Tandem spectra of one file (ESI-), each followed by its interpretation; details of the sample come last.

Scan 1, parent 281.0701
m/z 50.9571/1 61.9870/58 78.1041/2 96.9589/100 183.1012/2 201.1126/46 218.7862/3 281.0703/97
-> Ion formula C10H17O7S-; adduct and structure open. Eluted at 214 s. Collision energy 30.

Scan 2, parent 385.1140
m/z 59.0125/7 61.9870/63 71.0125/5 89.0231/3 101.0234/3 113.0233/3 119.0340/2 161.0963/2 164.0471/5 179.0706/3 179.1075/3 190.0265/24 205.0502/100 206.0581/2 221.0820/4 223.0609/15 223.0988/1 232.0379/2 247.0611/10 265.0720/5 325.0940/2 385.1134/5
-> Assigned ions: 247.0611 C13H11O5-, 223.0609 C11H11O5-, 205.0502 C11H9O4-, 59.0125 C2H3O2-. Ion formula C17H21O10-; adduct and structure open. Eluted at 220 s. Collision energy 30.

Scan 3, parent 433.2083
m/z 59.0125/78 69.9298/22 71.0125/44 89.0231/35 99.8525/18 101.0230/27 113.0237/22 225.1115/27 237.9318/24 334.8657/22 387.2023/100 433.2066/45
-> Ion formula C20H33O10-; adduct and structure open. Eluted at 222 s. Collision energy 30.

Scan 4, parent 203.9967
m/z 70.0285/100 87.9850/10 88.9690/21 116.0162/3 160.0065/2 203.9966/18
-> Ion C6H6NO5S-, likely [M-H]- of C6H7NO5S; structure open. Class: Carboxylic acids and derivatives. Eluted at 223 s. Collision energy 30.

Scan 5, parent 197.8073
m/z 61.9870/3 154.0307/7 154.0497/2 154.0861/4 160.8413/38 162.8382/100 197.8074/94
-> No annotation. Eluted at 226 s. Collision energy 30.

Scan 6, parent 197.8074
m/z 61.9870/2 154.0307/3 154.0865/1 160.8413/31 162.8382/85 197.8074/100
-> Not annotated. Eluted at 233 s. Collision energy 30.

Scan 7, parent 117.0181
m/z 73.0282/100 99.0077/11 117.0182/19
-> Ion formula C4H5O4-; adduct and structure open. Eluted at 238 s. Collision energy 30.

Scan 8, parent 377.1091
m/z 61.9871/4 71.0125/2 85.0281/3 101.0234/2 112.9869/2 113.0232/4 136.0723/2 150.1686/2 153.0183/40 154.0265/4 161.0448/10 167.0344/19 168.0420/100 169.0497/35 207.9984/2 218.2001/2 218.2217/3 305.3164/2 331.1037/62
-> Assigned ions: 169.0497 C8H9O4-, 167.0344 C8H7O4-, 161.0448 C6H9O5-, 153.0183 C7H5O4-, 113.0232 C5H5O3-. Ion formula C15H21O11-; adduct and structure open. Class: Organooxygen compounds. Eluted at 238 s. Collision energy 30.

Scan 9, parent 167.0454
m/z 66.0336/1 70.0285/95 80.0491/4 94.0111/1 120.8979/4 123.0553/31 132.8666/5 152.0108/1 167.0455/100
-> Ion C7H7N2O3-, likely [M-H]- of C7H8N2O3; structure open. Eluted at 239 s. Collision energy 30.
Structure candidates for C7H8N2O3 [M-H]-, most likely first: 4-(2-cyanoethylamino)-4-oxobut-2-enoic acid, N#CCCNC(=O)C=CC(=O)O (21%); N-(prop-2-enoylcarbamoyl)prop-2-enamide, C=CC(=O)NC(=O)NC(=O)C=C (5%); other (74%)

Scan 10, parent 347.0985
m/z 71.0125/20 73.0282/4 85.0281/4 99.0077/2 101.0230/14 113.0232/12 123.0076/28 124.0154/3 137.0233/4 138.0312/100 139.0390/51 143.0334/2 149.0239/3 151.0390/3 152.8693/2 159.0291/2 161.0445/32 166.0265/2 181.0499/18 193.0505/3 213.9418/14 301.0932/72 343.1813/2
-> Ion formula C14H19O10-; adduct and structure open. Class: Organooxygen compounds. Eluted at 248 s. Collision energy 30.

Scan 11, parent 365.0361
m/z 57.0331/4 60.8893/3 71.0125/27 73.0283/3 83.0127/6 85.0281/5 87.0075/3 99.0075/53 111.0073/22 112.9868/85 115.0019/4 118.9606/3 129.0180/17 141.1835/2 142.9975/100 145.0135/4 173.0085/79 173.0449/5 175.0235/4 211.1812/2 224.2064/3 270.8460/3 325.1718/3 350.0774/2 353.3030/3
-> Ion formula C12H13O13-; adduct and structure open. Another ion of the same compound would help confirm this. Eluted at 256 s. Collision energy 30.

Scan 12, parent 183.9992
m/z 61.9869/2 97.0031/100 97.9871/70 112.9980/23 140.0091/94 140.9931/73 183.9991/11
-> Assigned ions: 140.0091 C4H2N3O3-, 97.0031 C3HN2O2-. Ion C5H2N3O5-, likely [M-H]- of C5H3N3O5; structure open. Eluted at 256 s. Collision energy 30.
Structure candidates for C5H3N3O5 [M-H]-, most likely first: O=C=NC1(O)C(=O)NC(=O)NC1=O (in silico) (7%); O=C1NC(=O)C2(N1)OC(=O)NC2=O (in silico) (3%); other (90%)

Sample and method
Source: Arabidopsis thaliana
MS platform: Thermo Q Exactive HF hybrid Orbitrap
Preparation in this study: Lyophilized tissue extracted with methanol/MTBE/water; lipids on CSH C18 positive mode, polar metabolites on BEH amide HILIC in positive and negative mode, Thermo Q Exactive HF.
Method: HILIC amide, negative mode
Material: plant tissue
Dataset: Arabidopsis Nit1 knockout metabolomics
Repository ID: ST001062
